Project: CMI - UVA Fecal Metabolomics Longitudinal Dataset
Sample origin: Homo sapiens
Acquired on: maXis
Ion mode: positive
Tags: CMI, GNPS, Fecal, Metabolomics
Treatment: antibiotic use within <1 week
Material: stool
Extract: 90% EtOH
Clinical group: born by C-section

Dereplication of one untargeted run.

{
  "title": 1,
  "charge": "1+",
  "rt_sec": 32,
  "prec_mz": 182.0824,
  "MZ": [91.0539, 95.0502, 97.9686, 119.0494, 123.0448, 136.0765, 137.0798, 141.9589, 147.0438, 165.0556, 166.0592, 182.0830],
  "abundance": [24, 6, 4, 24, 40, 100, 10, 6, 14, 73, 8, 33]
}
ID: Composition C9H12NO3+; not identified further. Likely class: Carboxylic acids and derivatives.
Peak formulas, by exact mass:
91.0539 C7H7+ (loss of C2H5NO3)
95.0502 C6H7O+ (loss of C3H5NO2)
119.0494 C8H7O+ (loss of CH5NO2)
123.0448 C7H7O2+ (loss of C2H5NO)
136.0765 C8H10NO+ (loss of CH2O2)
147.0438 C9H7O2+ (loss of H2O + NH3)
165.0556 C9H9O3+ (loss of NH3)
182.0830 C9H12NO3+ (precursor)

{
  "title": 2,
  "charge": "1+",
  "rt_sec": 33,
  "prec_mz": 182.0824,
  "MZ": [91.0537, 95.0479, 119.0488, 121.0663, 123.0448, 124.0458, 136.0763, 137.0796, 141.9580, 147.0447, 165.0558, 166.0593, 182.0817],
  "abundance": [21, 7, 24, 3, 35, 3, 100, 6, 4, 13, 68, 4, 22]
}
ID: Composition C9H12NO3+; not identified further. Likely class: Carboxylic acids and derivatives.
Peak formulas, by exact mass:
91.0537 C7H7+ (loss of C2H5NO3)
119.0488 C8H7O+ (loss of CH5NO2)
123.0448 C7H7O2+ (loss of C2H5NO)
136.0763 C8H10NO+ (loss of CH2O2)
147.0447 C9H7O2+ (loss of H2O + NH3)
165.0558 C9H9O3+ (loss of NH3)
182.0817 C9H12NO3+ (precursor)

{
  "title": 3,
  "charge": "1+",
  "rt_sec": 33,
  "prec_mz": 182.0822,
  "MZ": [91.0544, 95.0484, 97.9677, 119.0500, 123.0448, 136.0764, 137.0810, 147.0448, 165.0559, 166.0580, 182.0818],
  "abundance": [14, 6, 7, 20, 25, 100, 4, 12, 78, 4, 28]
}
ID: [M+H]+, C9H11NO3, c1(CC(N)C(=O)O)ccc(O)cc1, Tyrosine [level 2].
Peak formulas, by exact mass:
91.0544 C7H7+ (loss of C2H5NO3)
119.0500 C8H7O+ (loss of CH5NO2)
123.0448 C7H7O2+ (loss of C2H5NO)
136.0764 C8H10NO+ (loss of CH2O2)
147.0448 C9H7O2+ (loss of H2O + NH3)
165.0559 C9H9O3+ (loss of NH3)
182.0818 C9H12NO3+ (precursor)

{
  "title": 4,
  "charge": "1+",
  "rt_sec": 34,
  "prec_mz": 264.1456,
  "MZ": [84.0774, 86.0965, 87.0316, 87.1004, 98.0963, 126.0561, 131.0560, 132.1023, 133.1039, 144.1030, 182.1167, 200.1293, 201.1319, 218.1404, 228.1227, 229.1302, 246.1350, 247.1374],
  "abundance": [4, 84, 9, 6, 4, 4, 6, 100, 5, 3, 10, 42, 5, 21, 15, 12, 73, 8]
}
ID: Ion C11H22NO6+, likely [M+H]+ of C11H21NO6; structure open. Likely class: Carboxylic acids and derivatives.
Peak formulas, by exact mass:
86.0965 C5H12N+
126.0561 C6H8NO2+
132.1023 C6H14NO2+
200.1293 C10H18NO3+ (loss of CH2O2 + H2O)
218.1404 C10H20NO4+ (loss of CH2O2)
228.1227 C11H18NO4+ (loss of 2 H2O)
246.1350 C11H20NO5+ (loss of H2O)
Chance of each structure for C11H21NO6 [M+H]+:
CC(C)CC(NCC(=O)C(O)C(O)CO)C(=O)O 0.08
CC(C)CC(NC1OC(CO)C(O)C1O)C(=O)O (in silico) 0.03
CC(C)CC(NC(=O)CC(O)C(O)CO)C(=O)O (in silico) 0.03
other 0.86

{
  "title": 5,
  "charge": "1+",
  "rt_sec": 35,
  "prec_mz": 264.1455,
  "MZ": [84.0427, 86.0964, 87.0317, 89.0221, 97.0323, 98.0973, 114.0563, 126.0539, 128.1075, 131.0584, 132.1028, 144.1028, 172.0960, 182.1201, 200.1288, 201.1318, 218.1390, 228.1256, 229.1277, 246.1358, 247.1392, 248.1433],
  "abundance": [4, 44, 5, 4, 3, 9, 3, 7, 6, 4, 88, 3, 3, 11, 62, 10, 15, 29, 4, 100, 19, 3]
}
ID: Ion C11H22NO6+, likely [M+H]+ of C11H21NO6; structure open. Likely class: Carboxylic acids and derivatives.
Peak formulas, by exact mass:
86.0964 C5H12N+
98.0973 C6H12N+
128.1075 C7H14NO+
132.1028 C6H14NO2+
200.1288 C10H18NO3+ (loss of CH2O2 + H2O)
218.1390 C10H20NO4+ (loss of CH2O2)
246.1358 C11H20NO5+ (loss of H2O)
Chance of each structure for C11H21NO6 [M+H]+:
CC(C)CC(NCC(=O)C(O)C(O)CO)C(=O)O 0.08
CC(C)CC(NC1OC(CO)C(O)C1O)C(=O)O (in silico) 0.03
CC(C)CC(NC(=O)CC(O)C(O)CO)C(=O)O (in silico) 0.03
other 0.86

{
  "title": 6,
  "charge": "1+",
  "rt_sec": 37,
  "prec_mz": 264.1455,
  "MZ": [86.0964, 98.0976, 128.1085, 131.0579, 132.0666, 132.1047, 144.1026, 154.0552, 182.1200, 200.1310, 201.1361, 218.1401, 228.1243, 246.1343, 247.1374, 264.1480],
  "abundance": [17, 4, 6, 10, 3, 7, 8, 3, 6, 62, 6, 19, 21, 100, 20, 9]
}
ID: Ion C11H22NO6+, likely [M+H]+ of C11H21NO6; structure open.
Peak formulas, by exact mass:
86.0964 C5H12N+
144.1026 C7H14NO2+
218.1401 C10H20NO4+ (loss of CH2O2)
228.1243 C11H18NO4+ (loss of 2 H2O)
246.1343 C11H20NO5+ (loss of H2O)
264.1480 C11H22NO6+ (precursor)
Chance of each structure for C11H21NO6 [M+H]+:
CC(C)CC(NCC(=O)C(O)C(O)CO)C(=O)O 0.19
CC(C)CC(NCC1(O)OCC(O)C1O)C(=O)O (in silico) 0.11
CCC(C)C(NCC(=O)C(O)C(O)CO)C(=O)O 0.04
other 0.66

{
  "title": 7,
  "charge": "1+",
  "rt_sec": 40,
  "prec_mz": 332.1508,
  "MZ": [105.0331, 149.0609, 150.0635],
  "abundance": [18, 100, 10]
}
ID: C18H18O5, seen as [M+NH4]+; assigned to Diethylene glycol dibenzoate, O=C(OCCOCCOC(=O)c1ccccc1)c1ccccc1. Likely class: Benzene and substituted derivatives.
Peak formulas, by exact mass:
105.0331 C7H5O+ benzoyl
149.0609 C9H9O2+ (*CCOC(=O)c1ccccc1)
Chance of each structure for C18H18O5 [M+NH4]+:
Diethylene glycol dibenzoate, O=C(OCCOCCOC(=O)c1ccccc1)c1ccccc1 0.97
other 0.03

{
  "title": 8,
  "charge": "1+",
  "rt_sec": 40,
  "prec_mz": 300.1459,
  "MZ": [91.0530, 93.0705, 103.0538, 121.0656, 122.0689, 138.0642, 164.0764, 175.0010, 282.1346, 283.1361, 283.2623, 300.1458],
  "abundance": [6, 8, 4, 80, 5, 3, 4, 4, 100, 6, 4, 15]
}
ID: Ion C14H22NO6+, likely [M+H]+ of C14H21NO6; structure open.
Peak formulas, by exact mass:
93.0705 C7H9+
121.0656 C8H9O+
282.1346 C14H20NO5+ (loss of H2O)
300.1458 C14H22NO6+ (precursor)
Chance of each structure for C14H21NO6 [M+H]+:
Oc1ccc(CCNCC2(O)OCC(O)C(O)C2O)cc1 (in silico) 0.06
OCC1OC(O)(CNCCc2ccc(O)cc2)C(O)C1O (in silico) 0.05
other 0.89

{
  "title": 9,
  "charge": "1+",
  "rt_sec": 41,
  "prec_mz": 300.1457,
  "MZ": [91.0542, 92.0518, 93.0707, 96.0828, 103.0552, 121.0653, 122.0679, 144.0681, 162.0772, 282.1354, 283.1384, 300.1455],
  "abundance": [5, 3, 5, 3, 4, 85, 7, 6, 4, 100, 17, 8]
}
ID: Ion C14H22NO6+, likely [M+H]+ of C14H21NO6; structure open.
Peak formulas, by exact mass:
91.0542 C7H7+
93.0707 C7H9+
103.0552 C8H7+
121.0653 C8H9O+
162.0772 C6H12NO4+
282.1354 C14H20NO5+ (loss of H2O)
300.1455 C14H22NO6+ (precursor)
Chance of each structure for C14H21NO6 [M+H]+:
Oc1ccc(CCNCC2(O)OCC(O)C(O)C2O)cc1 (in silico) 0.06
OCC1OC(O)(CNCCc2ccc(O)cc2)C(O)C1O (in silico) 0.05
other 0.89

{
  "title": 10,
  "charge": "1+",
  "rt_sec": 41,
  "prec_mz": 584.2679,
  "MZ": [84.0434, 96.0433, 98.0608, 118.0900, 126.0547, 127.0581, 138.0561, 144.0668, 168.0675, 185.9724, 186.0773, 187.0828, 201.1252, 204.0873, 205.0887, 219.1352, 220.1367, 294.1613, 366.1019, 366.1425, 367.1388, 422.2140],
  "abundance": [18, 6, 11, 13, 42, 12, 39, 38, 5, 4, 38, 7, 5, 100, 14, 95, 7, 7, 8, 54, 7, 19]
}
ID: Ion C23H42N3O14+, likely [M+H]+ of C23H41N3O14; structure open.
Peak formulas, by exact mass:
98.0608 C5H8NO+
126.0547 C6H8NO2+
138.0561 C7H8NO2+
144.0668 C6H10NO3+
186.0773 C8H12NO4+
201.1252 C9H17N2O3+
204.0873 C8H14NO5+
219.1352 C9H19N2O4+
294.1613 C18H20N3O+
366.1425 C14H24NO10+
422.2140 C17H32N3O9+

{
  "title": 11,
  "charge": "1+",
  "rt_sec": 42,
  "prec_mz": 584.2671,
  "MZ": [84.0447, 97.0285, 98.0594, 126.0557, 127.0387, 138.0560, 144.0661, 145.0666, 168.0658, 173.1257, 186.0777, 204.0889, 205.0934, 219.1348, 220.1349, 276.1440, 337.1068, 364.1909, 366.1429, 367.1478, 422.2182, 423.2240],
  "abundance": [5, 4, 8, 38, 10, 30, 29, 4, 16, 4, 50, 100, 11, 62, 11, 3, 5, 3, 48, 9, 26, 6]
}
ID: Ion C23H42N3O14+, likely [M+H]+ of C23H41N3O14; structure open.
Peak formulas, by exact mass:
84.0447 C4H6NO+
98.0594 C5H8NO+
126.0557 C6H8NO2+
127.0387 C6H7O3+
138.0560 C7H8NO2+
144.0661 C6H10NO3+
168.0658 C8H10NO3+
186.0777 C8H12NO4+
204.0889 C11H12N2O2+•
219.1348 C9H19N2O4+
220.1349 C13H18NO2+
422.2182 C22H32NO7+

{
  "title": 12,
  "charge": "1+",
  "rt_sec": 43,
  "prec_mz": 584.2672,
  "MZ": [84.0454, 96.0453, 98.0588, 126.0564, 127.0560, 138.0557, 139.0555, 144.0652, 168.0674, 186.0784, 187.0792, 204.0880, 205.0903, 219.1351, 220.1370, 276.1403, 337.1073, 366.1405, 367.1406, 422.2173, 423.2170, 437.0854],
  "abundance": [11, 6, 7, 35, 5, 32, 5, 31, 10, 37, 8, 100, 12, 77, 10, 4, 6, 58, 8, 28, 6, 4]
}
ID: Ion C23H42N3O14+, likely [M+H]+ of C23H41N3O14; structure open.
Peak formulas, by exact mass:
84.0454 C4H6NO+
96.0453 C5H6NO+
126.0564 C6H8NO2+
138.0557 C7H8NO2+
139.0555 C11H7+
144.0652 C6H10NO3+
186.0784 C11H10N2O+•
204.0880 C8H14NO5+
219.1351 C9H19N2O4+
366.1405 C14H24NO10+
422.2173 C22H32NO7+

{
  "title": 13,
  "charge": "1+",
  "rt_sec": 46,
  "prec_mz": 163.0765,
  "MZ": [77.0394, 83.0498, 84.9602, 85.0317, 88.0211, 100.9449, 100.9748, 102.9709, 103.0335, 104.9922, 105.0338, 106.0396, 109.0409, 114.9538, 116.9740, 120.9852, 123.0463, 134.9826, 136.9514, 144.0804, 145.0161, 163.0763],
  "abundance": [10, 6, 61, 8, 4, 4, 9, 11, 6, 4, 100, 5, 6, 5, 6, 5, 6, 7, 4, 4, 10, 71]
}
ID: Composition C10H11O2+; not identified further. Possibly formed in the source.
Peak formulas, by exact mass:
77.0394 C6H5+ (loss of C4H6O2)
83.0498 C5H7O+ (loss of C5H4O)
105.0338 C7H5O+ (loss of C3H6O)
163.0763 C10H11O2+ (precursor)

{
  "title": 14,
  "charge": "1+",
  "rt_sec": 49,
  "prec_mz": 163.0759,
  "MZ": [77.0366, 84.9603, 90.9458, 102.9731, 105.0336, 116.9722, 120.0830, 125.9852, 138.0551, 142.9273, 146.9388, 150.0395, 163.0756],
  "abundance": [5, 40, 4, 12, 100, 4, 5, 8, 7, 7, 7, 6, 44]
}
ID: Composition C10H11O2+; not identified further. Possibly formed in the source.
Peak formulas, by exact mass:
105.0336 C7H5O+ (loss of C3H6O)
163.0756 C10H11O2+ (precursor)

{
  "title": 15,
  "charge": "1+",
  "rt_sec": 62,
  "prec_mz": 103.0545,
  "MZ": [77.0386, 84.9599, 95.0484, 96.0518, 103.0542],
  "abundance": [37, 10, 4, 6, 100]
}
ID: Composition C8H7+; not identified further.
Peak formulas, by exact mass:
77.0386 C6H5+ (loss of C2H2)
103.0542 C8H7+ (precursor)

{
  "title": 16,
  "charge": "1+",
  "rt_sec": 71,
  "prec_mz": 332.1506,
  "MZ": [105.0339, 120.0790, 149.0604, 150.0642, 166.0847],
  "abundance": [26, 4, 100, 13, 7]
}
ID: C18H18O5, seen as [M+NH4]+; assigned to Diethylene glycol dibenzoate, O=C(OCCOCCOC(=O)c1ccccc1)c1ccccc1.
Peak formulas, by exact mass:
105.0339 C7H5O+ benzoyl
149.0604 C9H9O2+ (*CCOC(=O)c1ccccc1)
Chance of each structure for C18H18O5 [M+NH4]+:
Diethylene glycol dibenzoate, O=C(OCCOCCOC(=O)c1ccccc1)c1ccccc1 0.96
other 0.04

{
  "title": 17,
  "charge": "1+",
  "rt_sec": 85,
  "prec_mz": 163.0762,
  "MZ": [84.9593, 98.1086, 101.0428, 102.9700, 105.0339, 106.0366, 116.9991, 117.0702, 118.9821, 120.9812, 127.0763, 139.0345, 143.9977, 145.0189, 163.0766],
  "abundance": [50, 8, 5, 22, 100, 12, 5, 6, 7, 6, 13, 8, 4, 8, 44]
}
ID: Composition C10H11O2+; not identified further.
Peak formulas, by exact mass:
105.0339 C7H5O+ (loss of C3H6O)
117.0702 C9H9+ (loss of CH2O2)
163.0766 C10H11O2+ (precursor)
Chance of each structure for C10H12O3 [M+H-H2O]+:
2-hydroxypropyl benzoate, CC(O)COC(=O)c1ccccc1 0.06
3-hydroxypropyl benzoate, O=C(OCCCO)c1ccccc1 0.04
other 0.90

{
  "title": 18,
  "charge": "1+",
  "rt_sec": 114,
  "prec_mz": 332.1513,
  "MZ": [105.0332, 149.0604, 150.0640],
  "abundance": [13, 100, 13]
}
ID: C18H18O5, seen as [M+NH4]+; assigned to Diethylene glycol dibenzoate, O=C(OCCOCCOC(=O)c1ccccc1)c1ccccc1. Likely class: Benzene and substituted derivatives.
Peak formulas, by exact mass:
105.0332 C7H5O+ benzoyl
149.0604 C9H9O2+ (*CCOC(=O)c1ccccc1)
Chance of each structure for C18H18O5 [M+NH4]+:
Diethylene glycol dibenzoate, O=C(OCCOCCOC(=O)c1ccccc1)c1ccccc1 0.96
other 0.04

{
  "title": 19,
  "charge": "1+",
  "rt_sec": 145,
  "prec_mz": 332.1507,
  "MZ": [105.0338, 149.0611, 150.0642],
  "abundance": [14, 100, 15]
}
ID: C18H18O5, seen as [M+NH4]+; assigned to Diethylene glycol dibenzoate, O=C(OCCOCCOC(=O)c1ccccc1)c1ccccc1. Likely class: Benzene and substituted derivatives.
Peak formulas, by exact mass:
105.0338 C7H5O+ benzoyl
149.0611 C9H9O2+ (*CCOC(=O)c1ccccc1)
Chance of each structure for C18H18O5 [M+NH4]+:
Diethylene glycol dibenzoate, O=C(OCCOCCOC(=O)c1ccccc1)c1ccccc1 0.96
other 0.04

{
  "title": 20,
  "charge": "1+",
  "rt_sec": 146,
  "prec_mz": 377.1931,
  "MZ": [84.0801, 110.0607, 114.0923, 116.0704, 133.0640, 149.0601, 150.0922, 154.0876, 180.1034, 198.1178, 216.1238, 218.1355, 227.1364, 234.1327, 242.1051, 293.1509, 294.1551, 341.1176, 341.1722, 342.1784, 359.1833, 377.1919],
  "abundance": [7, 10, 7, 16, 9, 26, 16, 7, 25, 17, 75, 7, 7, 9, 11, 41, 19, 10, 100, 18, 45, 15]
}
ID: Ion C16H29N2O8+, likely [M+H]+ of C16H28N2O8; structure open.
Peak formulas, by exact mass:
84.0801 C5H10N+
110.0607 C6H8NO+
114.0923 C6H12NO+
116.0704 C5H10NO2+
149.0601 C9H9O2+
150.0922 C9H12NO+
154.0876 C8H12NO2+
180.1034 C10H14NO2+
216.1238 C10H18NO4+
242.1051 C14H14N2O2+•
293.1509 C15H21N2O4+ (loss of CH8O4)
341.1722 C16H25N2O6+ (loss of 2 H2O)
359.1833 C16H27N2O7+ (loss of H2O)
377.1919 C16H29N2O8+ (precursor)
Chance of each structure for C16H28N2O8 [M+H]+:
CC(C)C(NCC(=O)C(O)C(O)C(O)CO)C(=O)N1CCCC1C(=O)O (in silico) 0.11
other 0.89

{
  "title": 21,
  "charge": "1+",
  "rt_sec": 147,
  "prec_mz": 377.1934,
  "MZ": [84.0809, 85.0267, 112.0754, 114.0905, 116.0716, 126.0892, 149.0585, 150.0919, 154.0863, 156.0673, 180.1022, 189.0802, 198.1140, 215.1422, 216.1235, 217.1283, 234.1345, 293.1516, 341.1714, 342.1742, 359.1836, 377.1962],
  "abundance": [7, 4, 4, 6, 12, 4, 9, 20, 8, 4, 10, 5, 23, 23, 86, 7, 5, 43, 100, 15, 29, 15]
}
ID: Ion C16H29N2O8+, likely [M+H]+ of C16H28N2O8; structure open. Likely class: Carboxylic acids and derivatives.
Peak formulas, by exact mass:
84.0809 C5H10N+
112.0754 C6H10NO+
116.0716 C5H10NO2+
150.0919 C9H12NO+
154.0863 C8H12NO2+
180.1022 C10H14NO2+
198.1140 C10H16NO3+
216.1235 C10H18NO4+
234.1345 C10H20NO5+
293.1516 C15H21N2O4+ (loss of CH8O4)
341.1714 C16H25N2O6+ (loss of 2 H2O)
359.1836 C16H27N2O7+ (loss of H2O)
Chance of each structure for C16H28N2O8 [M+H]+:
CC(C)C(NCC(=O)C(O)C(O)C(O)CO)C(=O)N1CCCC1C(=O)O (in silico) 0.14
other 0.86

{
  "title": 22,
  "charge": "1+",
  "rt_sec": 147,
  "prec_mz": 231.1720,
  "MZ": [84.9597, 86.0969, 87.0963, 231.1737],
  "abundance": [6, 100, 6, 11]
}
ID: Ion C11H23N2O3+, likely [M+H]+ of C11H22N2O3; structure open.
Peak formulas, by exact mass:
86.0969 C5H12N+
231.1737 C11H23N2O3+ (precursor)

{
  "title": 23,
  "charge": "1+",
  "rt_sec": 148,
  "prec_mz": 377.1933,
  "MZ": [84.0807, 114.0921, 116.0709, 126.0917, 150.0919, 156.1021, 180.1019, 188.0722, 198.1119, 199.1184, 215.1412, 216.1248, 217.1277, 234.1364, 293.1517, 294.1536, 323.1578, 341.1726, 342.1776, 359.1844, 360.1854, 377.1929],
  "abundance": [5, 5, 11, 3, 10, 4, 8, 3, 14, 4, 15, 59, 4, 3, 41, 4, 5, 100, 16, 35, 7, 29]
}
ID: Ion C16H29N2O8+, likely [M+H]+ of C16H28N2O8; structure open. Likely class: Carboxylic acids and derivatives.
Peak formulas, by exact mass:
84.0807 C5H10N+
114.0921 C6H12NO+
116.0709 C5H10NO2+
150.0919 C9H12NO+
180.1019 C10H14NO2+
216.1248 C10H18NO4+
293.1517 C15H21N2O4+ (loss of CH8O4)
341.1726 C16H25N2O6+ (loss of 2 H2O)
359.1844 C16H27N2O7+ (loss of H2O)
377.1929 C16H29N2O8+ (precursor)
Chance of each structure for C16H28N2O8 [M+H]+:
CC(C)C(NCC(=O)C(O)C(O)C(O)CO)C(=O)N1CCCC1C(=O)O (in silico) 0.14
other 0.86

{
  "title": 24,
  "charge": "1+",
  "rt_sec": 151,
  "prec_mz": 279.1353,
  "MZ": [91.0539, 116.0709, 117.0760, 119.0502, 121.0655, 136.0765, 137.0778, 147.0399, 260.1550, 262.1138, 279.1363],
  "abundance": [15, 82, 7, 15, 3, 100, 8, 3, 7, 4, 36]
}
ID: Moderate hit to tyrosyl-proline, NC(Cc1ccc(O)cc1)C(=O)N1CCCC1C(=O)O; C14H18N2O4 as [M+H]+. The formula is firmer than the structure.
Peak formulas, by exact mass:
91.0539 C7H7+
116.0709 C5H10NO2+
119.0502 C8H7O+
121.0655 C8H9O+
136.0765 C8H10NO+
147.0399 C4H7N2O4+
279.1363 C14H19N2O4+ (precursor)

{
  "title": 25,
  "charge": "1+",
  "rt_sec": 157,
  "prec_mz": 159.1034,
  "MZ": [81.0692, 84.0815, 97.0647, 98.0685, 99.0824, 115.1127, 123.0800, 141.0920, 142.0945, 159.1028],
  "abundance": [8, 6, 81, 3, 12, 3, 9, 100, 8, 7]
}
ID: Ion C8H15O3+, likely [M+H]+ of C8H14O3; structure open.
Peak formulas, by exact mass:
81.0692 C6H9+ (loss of C2H6O3)
97.0647 C6H9O+ (loss of C2H6O2)
123.0800 C8H11O+ (loss of 2 H2O)
141.0920 C8H13O2+ (loss of H2O)
159.1028 C8H15O3+ (precursor)
Chance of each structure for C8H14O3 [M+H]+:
7-keto-n-caprylic acid, CC(=O)CCCCCC(=O)O 0.10
other 0.90
